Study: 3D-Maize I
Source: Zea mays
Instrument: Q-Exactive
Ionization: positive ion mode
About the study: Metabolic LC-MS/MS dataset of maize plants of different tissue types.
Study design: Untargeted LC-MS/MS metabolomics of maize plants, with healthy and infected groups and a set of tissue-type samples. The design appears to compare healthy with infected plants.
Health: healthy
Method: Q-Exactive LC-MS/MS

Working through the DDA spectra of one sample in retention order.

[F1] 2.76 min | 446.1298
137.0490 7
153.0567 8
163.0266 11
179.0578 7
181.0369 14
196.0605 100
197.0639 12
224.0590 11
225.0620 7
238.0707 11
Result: C18H24NO12+; most likely C18H23NO12 as [M+H]+. No structure assigned.
Peak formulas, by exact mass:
- 238.0707 C11H12NO5+
- 225.0620 C7H13O8+
- 196.0605 C9H10NO4+
- 181.0369 C8H7NO4+•
- 163.0266 C8H5NO3+•

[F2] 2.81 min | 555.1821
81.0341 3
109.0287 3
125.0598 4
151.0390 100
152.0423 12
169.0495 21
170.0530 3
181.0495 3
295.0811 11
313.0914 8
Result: C24H31N2O13+; most likely C24H27NO13 as [M+NH4]+. No structure assigned.
Peak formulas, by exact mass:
- 313.0914 C14H17O8+
- 295.0811 C14H15O7+
- 169.0495 C8H9O4+
- 151.0390 C8H7O3+
- 125.0598 C7H9O2+
Chance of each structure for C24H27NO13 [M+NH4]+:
- COc1cc(C(=O)OCC2OC(Oc3ccc(C(=O)NCC(=O)O)cc3OC)C(O)C(O)C2O)ccc1O (in silico), p=12%
- not listed, p=88%

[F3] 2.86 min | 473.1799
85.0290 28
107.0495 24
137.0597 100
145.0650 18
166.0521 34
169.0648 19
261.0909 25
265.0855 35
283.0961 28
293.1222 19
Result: Ion formula C25H29O9+; adduct and structure open.
Peak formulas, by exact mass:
- 283.0961 C17H15O4+ (loss of C8H14O5)
- 265.0855 C17H13O3+
- 261.0909 C18H13O2+
- 169.0648 C12H9O+
- 145.0650 C10H9O+
- 137.0597 C8H9O2+
- 107.0495 C7H7O+
- 85.0290 C4H5O2+

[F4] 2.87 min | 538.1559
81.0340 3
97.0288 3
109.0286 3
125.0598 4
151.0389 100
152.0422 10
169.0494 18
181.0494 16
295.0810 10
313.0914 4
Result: Ion formula C24H28NO13+; adduct and structure open.
Peak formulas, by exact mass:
- 295.0810 C14H15O7+
- 181.0494 C9H9O4+
- 169.0494 C8H9O4+
- 151.0389 C8H7O3+
- 125.0598 C7H9O2+

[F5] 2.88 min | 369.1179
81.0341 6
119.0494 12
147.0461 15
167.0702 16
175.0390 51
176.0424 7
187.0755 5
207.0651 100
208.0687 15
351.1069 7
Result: Ion formula C17H21O9+; adduct and structure open.
Peak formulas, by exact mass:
- 351.1069 C17H19O8+ (loss of H2O)
- 207.0651 C11H11O4+ (loss of C6H10O5)
- 187.0755 C12H11O2+ (loss of C5H10O7)
- 175.0390 C10H7O3+ (loss of C7H14O6)
- 167.0702 C9H11O3+
- 119.0494 C8H7O+
- 81.0341 C5H5O+

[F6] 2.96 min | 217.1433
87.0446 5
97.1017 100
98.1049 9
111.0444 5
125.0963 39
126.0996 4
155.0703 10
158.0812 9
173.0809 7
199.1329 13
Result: Ion formula C11H21O4+; adduct and structure open.
Peak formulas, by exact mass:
- 199.1329 C11H19O3+ (loss of H2O)
- 173.0809 C8H13O4+ (loss of C3H8)
- 155.0703 C8H11O3+ (loss of C3H10O)
- 125.0963 C8H13O+ (loss of C3H8O3)
- 111.0444 C6H7O2+ (loss of C5H14O2)
- 97.1017 C7H13+ (loss of C4H8O4)
- 87.0446 C4H7O2+ (loss of C7H14O2)

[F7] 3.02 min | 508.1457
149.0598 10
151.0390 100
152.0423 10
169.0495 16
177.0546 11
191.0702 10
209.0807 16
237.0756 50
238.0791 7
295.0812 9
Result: Ion formula C23H26NO12+; adduct and structure open.
Peak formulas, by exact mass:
- 295.0812 C14H15O7+
- 237.0756 C12H13O5+
- 209.0807 C11H13O4+
- 191.0702 C11H11O3+
- 177.0546 C10H9O3+
- 169.0495 C8H9O4+
- 151.0390 C8H7O3+
- 149.0598 C9H9O2+

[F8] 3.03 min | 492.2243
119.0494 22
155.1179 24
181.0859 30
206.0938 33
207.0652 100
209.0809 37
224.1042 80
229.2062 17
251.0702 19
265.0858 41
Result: C25H34NO9+; most likely C25H30O9 as [M+NH4]+. No structure assigned.
Peak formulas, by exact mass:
- 265.0858 C17H13O3+
- 251.0702 C16H11O3+
- 224.1042 C12H16O4+•
- 209.0809 C11H13O4+
- 207.0652 C11H11O4+
- 206.0938 C12H14O3+•
- 181.0859 C10H13O3+
- 119.0494 C8H7O+
Chance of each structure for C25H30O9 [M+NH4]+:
- COc1cc(C(OC(C)=O)C(C)Oc2c(OC)cc(C=CC=O)cc2OC)cc(OC)c1OC (in silico), p=19%
- not listed, p=81%

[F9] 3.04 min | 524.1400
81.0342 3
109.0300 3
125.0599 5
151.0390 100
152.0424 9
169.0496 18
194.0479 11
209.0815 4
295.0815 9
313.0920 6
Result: Ion formula C23H26NO13+; adduct and structure open.
Peak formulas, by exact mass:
- 313.0920 C14H17O8+
- 295.0815 C14H15O7+
- 169.0496 C8H9O4+
- 151.0390 C8H7O3+
- 125.0599 C7H9O2+

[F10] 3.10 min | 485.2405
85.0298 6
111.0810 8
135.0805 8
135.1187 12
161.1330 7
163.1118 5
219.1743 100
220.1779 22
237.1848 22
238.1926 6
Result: Ion formula C24H37O10+; adduct and structure open.
Peak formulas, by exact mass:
- 237.1848 C15H25O2+
- 219.1743 C15H23O+
- 163.1118 C11H15O+
- 161.1330 C12H17+
- 135.0805 C9H11O+
- 111.0810 C7H11O+

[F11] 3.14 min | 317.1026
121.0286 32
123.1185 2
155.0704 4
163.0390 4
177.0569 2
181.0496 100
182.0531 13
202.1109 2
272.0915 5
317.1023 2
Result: C17H17O6+; most likely C17H16O6 as [M+H]+. No structure assigned.
Peak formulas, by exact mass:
- 317.1023 precursor
- 181.0496 C9H9O4+ (loss of C8H8O2)
- 163.0390 C9H7O3+ (loss of C8H10O3)
- 121.0286 C7H5O2+ (loss of C10H12O4)
Chance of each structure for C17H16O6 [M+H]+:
- COc1cc(O)c(C(=O)CC(=O)c2ccc(O)cc2)c(OC)c1, p=12%
- not listed, p=88%

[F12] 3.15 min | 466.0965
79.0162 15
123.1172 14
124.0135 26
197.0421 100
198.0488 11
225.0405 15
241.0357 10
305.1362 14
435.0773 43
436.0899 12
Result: No confident match or formula.

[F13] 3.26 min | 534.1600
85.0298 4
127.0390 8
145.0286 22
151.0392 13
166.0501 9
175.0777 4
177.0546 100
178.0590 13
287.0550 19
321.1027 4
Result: Ion formula C25H28NO12+; adduct and structure open.
Peak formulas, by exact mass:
- 287.0550 C15H11O6+
- 177.0546 C10H9O3+
- 166.0501 C8H8NO3+
- 151.0392 C8H7O3+
- 145.0286 C9H5O2+
- 127.0390 C6H7O3+

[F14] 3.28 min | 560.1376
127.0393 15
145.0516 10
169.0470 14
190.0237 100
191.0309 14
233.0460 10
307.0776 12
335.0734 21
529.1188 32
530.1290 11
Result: C24H27NNaO13+; most likely C24H27NO13 as [M+Na]+. No structure assigned. This ion alone may not settle the call.
Peak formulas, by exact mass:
- 530.1290 C23H25NNaO12+ (loss of CH2O)
- 529.1188 C23H24NNaO12+•
- 335.0734 C14H16NaO8+
- 233.0460 C12H9O5+
- 190.0237 C8H7NaO4+•
- 169.0470 C6H10NaO4+
- 127.0393 C6H7O3+

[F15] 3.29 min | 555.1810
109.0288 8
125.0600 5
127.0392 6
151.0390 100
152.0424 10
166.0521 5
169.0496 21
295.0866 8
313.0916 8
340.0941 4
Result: C24H31N2O13+; most likely C24H27NO13 as [M+NH4]+. No structure assigned.
Peak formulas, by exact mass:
- 313.0916 C14H17O8+
- 295.0866 C20H11N2O+
- 169.0496 C8H9O4+
- 151.0390 C8H7O3+
- 127.0392 C6H7O3+
- 125.0600 C7H9O2+
- 109.0288 C6H5O2+
Chance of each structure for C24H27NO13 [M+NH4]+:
- COc1cc(C(=O)OCC2OC(Oc3ccc(C(=O)NCC(=O)O)cc3OC)C(O)C(O)C2O)ccc1O (in silico), p=12%
- not listed, p=88%

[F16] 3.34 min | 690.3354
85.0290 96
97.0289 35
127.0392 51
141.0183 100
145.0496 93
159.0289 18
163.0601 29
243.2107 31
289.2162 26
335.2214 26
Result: C32H52NO15+; most likely C32H48O15 as [M+NH4]+. No structure assigned.
Peak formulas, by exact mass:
- 335.2214 C20H31O4+
- 289.2162 C19H29O2+
- 243.2107 C18H27+
- 163.0601 C6H11O5+
- 159.0289 C6H7O5+
- 145.0496 C6H9O4+
- 141.0183 C6H5O4+
- 127.0392 C6H7O3+
- 97.0289 C5H5O2+
- 85.0290 C4H5O2+

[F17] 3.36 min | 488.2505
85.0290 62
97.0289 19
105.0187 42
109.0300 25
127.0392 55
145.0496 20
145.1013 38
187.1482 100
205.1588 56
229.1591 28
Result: C23H38NO10+; most likely C23H34O10 as [M+NH4]+. No structure assigned.
Peak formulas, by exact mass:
- 229.1591 C16H21O+
- 205.1588 C14H21O+
- 187.1482 C14H19+
- 145.1013 C11H13+
- 145.0496 C6H9O4+
- 127.0392 C6H7O3+
- 105.0187 C3H5O4+
- 97.0289 C5H5O2+
- 85.0290 C4H5O2+

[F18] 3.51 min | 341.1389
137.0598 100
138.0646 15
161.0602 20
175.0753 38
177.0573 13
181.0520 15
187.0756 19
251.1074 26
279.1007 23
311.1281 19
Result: No confident match or formula.

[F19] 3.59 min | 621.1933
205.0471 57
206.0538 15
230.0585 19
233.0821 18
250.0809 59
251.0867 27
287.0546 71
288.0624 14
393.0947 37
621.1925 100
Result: C31H34NaO12+; most likely C31H34O12 as [M+Na]+. No structure assigned.
Peak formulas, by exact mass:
- 621.1925 precursor
- 393.0947 C20H18NaO7+
- 250.0809 C11H15NaO5+•
- 233.0821 C13H13O4+
- 230.0585 C13H10O4+•
- 205.0471 C9H10NaO4+
Chance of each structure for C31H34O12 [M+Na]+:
- COc1cc(C(O)C(CO)Oc2c(OC)cc(C3Oc4c(O)cc(C=CC=O)cc4C3CO)cc2OC)cc(OC)c1O (in silico), p=12%
- COc1cc(C(O)C(CO)Oc2c(OC)cc(C3Oc4c(OC)cc(C=CC(=O)O)cc4C3CO)cc2OC)ccc1O (in silico), p=3%
- not listed, p=85%

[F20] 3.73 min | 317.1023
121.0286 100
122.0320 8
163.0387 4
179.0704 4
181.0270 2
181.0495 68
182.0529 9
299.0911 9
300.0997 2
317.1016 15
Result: C17H17O6+; most likely C17H16O6 as [M+H]+. No structure assigned.
Peak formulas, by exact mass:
- 317.1016 precursor
- 299.0911 C17H15O5+ (loss of H2O)
- 181.0495 C9H9O4+ (loss of C8H8O2)
- 179.0704 C10H11O3+ (loss of C7H6O3)
- 121.0286 C7H5O2+ (loss of C10H12O4)
Chance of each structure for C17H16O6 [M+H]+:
- COc1cc(O)c(C(=O)CC(=O)c2ccc(O)cc2)c(OC)c1, p=13%
- not listed, p=87%

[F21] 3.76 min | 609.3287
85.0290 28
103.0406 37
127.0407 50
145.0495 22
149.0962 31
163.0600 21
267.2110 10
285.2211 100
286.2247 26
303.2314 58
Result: Ion formula C32H49O11+; adduct and structure open.
Peak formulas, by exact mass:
- 303.2314 C20H31O2+
- 285.2211 C20H29O+
- 267.2110 C20H27+
- 163.0600 C6H11O5+
- 149.0962 C10H13O+
- 145.0495 C6H9O4+
- 85.0290 C4H5O2+

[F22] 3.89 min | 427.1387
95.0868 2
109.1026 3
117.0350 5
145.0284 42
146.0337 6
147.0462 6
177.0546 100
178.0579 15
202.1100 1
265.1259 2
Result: Ion formula C23H23O8+; adduct and structure open. This ion alone may not settle the call.
Peak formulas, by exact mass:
- 177.0546 C10H9O3+
- 145.0284 C9H5O2+

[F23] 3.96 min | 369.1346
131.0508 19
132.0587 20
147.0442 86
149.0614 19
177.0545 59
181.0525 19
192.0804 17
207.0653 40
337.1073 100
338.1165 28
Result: Ion formula C21H21O6+; adduct and structure open.
Peak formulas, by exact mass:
- 338.1165 C20H18O5+•
- 337.1073 C20H17O5+ (loss of CH4O)
- 207.0653 C11H11O4+ (loss of C10H10O2)
- 177.0545 C10H9O3+ (loss of C11H12O3)
- 147.0442 C9H7O2+

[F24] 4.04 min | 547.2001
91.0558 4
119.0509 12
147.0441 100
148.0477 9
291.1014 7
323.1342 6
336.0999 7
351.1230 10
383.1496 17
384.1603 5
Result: Unknown.

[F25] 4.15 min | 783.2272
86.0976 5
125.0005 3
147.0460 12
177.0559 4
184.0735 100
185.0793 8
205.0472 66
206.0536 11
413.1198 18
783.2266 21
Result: Not annotated.

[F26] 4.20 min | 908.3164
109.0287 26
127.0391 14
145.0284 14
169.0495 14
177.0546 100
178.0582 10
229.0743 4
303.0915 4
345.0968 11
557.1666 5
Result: C42H54NO21+; most likely C42H50O21 as [M+NH4]+. No structure assigned.
Peak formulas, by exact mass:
- 557.1666 C28H29O12+
- 345.0968 C18H17O7+
- 303.0915 C9H19O11+
- 177.0546 C10H9O3+
- 169.0495 C8H9O4+
- 145.0284 C9H5O2+
- 127.0391 C6H7O3+
- 109.0287 C6H5O2+

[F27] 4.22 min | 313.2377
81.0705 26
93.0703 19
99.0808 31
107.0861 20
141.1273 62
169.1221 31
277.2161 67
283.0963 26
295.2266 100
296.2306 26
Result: Ion formula C18H33O4+; adduct and structure open.
Peak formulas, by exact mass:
- 295.2266 C18H31O3+ (loss of H2O)
- 277.2161 C18H29O2+ (loss of 2 H2O)
- 169.1221 C10H17O2+ (loss of C8H16O2)
- 141.1273 C9H17O+ (loss of C9H16O3)
- 107.0861 C8H11+
- 99.0808 C6H11O+
- 93.0703 C7H9+
- 81.0705 C6H9+

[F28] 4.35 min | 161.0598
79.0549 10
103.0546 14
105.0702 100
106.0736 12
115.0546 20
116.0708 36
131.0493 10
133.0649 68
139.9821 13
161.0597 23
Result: Ion formula C10H9O2+; adduct and structure open. Possibly formed in the source.
Peak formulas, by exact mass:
- 161.0597 precursor
- 133.0649 C9H9O+ (loss of CO)
- 131.0493 C9H7O+ (loss of CH2O)
- 115.0546 C9H7+ (loss of CH2O2)
- 105.0702 C8H9+ (loss of C2O2)
- 103.0546 C8H7+ (loss of C2H2O2)
- 79.0549 C6H7+ (loss of C4H2O2)

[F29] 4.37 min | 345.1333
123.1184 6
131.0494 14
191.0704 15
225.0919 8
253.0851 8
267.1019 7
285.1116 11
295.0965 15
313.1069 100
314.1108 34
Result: Ion formula C19H21O6+; adduct and structure open.
Peak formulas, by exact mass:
- 313.1069 C18H17O5+ (loss of CH4O)
- 295.0965 C18H15O4+ (loss of CH6O2)
- 285.1116 C17H17O4+ (loss of C2H4O2)
- 267.1019 C17H15O3+ (loss of C2H6O3)
- 225.0919 C15H13O2+ (loss of C4H8O4)
- 191.0704 C11H11O3+ (loss of C8H10O3)
- 131.0494 C9H7O+

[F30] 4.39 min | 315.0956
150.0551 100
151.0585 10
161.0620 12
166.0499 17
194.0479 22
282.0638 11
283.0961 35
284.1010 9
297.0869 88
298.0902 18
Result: Not annotated.

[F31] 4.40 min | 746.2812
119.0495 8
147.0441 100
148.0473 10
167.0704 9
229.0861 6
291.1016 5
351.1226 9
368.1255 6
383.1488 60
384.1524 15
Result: C40H44NO13+; most likely C40H40O13 as [M+NH4]+. No structure assigned.
Peak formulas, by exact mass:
- 383.1488 C22H23O6+
- 351.1226 C21H19O5+
- 291.1016 C19H15O3+
- 229.0861 C14H13O3+
- 167.0704 C9H11O3+
- 147.0441 C9H7O2+
- 119.0495 C8H7O+
Chance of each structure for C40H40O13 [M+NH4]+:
- COc1cc(C2OC(c3cc(OC)c(O)c(OC)c3)C(COC(=O)C=Cc3ccc(O)cc3)C2COC(=O)C=Cc2ccc(O)cc2)cc(OC)c1O, p=30%
- COc1cc(C2OC(c3cc(OC)c(O)c(OC)c3)C(COC(=O)C=Cc3ccc(O)cc3)C2COC(=O)C=Cc2ccc(O)cc2)cc(CO)c1O, p=7%
- not listed, p=63%

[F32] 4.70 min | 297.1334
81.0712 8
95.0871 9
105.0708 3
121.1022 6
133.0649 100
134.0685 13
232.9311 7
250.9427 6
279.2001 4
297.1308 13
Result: C15H21O6+; most likely C15H20O6 as [M+H]+. No structure assigned.
Peak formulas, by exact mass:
- 297.1308 precursor
- 133.0649 C9H9O+ (loss of C6H12O5)
- 121.1022 C9H13+ (loss of C6H8O6)

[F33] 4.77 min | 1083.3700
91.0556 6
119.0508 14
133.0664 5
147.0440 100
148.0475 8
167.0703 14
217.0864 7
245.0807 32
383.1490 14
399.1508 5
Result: Unknown.

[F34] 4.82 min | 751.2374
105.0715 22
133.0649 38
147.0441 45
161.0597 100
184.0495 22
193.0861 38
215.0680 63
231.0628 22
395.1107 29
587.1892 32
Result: C40H40NaO13+; most likely C40H40O13 as [M+Na]+. No structure assigned.
Peak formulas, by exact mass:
- 587.1892 C31H32NaO10+ (loss of C9H8O3)
- 395.1107 C20H20NaO7+
- 231.0628 C11H12NaO4+
- 215.0680 C11H12NaO3+
- 193.0861 C11H13O3+
- 184.0495 C10H9NaO2+•
- 161.0597 C10H9O2+
- 147.0441 C9H7O2+
- 133.0649 C9H9O+

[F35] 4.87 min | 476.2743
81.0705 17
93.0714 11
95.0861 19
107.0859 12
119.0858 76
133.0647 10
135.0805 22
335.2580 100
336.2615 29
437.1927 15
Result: Lipid LPE 18:3 (C23H42NO7P, [M+H]+); chains and positions are not fixed.
Peak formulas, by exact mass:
- 335.2580 C21H35O3+ (loss of C2H8NO4P)
- 135.0805 C9H11O+
- 133.0647 C9H9O+
- 119.0858 C9H11+
- 107.0859 C8H11+
- 95.0861 C7H11+
- 81.0705 C6H9+

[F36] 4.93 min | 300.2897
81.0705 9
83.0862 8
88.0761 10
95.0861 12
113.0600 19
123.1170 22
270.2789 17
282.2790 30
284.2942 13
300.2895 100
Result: Ion formula C18H38NO2+; adduct and structure open.
Peak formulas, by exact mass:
- 300.2895 precursor
- 282.2790 C18H36NO+ (loss of H2O)
- 270.2789 C17H36NO+ (loss of CH2O)
- 123.1170 C9H15+ (loss of C9H23NO2)
- 113.0600 C6H9O2+ (loss of C12H29N)
- 95.0861 C7H11+
- 83.0862 C6H11+
- 81.0705 C6H9+

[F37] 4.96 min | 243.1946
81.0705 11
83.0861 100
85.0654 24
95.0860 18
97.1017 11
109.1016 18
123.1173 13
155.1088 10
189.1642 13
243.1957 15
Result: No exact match. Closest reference: Brassylic acid, O=C(O)CCCCCCCCCCCC(=O)O ([M+H-H2O]+ 227.1642), shifted by +16.0313 (+CH4). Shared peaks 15, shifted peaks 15. Ion formula C14H27O3+. Treat the relationship as a lead only.
Peak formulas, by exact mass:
- 243.1957 precursor
- 189.1642 C14H21+ (loss of 3 H2O)
- 123.1173 C9H15+ (loss of C5H12O3)
- 109.1016 C8H13+ (loss of C6H14O3)
- 97.1017 C7H13+ (loss of C7H14O3)
- 95.0860 C7H11+ (loss of C7H16O3)
- 85.0654 C5H9O+ (loss of C9H18O2)
- 83.0861 C6H11+ (loss of C8H16O3)
- 81.0705 C6H9+ (loss of C8H18O3)

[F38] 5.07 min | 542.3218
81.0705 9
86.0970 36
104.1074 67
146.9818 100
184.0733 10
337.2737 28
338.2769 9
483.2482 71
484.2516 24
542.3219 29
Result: Ion formula C26H50NNaO7P+; adduct and structure open.
Peak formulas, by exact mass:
- 542.3219 precursor
- 483.2482 C23H41NaO7P+ (loss of C3H9N)
- 146.9818 C2H5NaO4P+
- 104.1074 C5H14NO+
- 86.0970 C5H12N+
- 81.0705 C6H9+
